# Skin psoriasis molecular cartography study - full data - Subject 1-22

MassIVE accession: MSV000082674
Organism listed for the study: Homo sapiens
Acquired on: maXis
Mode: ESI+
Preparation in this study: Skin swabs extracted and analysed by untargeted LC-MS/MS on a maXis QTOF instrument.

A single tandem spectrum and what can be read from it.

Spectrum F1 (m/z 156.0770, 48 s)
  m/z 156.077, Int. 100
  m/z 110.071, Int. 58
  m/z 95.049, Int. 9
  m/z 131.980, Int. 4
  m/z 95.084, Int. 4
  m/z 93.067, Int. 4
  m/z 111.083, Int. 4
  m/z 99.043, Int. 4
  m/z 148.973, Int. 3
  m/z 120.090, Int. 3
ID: Likely formula C6H9N3O2 ([M+H]+, ion C6H10N3O2+). Estimated probability 0.97.
Chance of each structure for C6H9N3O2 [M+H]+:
- histidine, NC(Cc1c[nH]cn1)C(=O)O (0.12)
- Cc1ncc(N)n1CC(=O)O (in silico) (0.10)
- not listed (0.78)
Peak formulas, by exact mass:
- 99.043: C5H7O2+ loss of CH3N3
- 110.071: C5H8N3+ loss of CH2O2
- 156.077: C6H10N3O2+ (precursor)
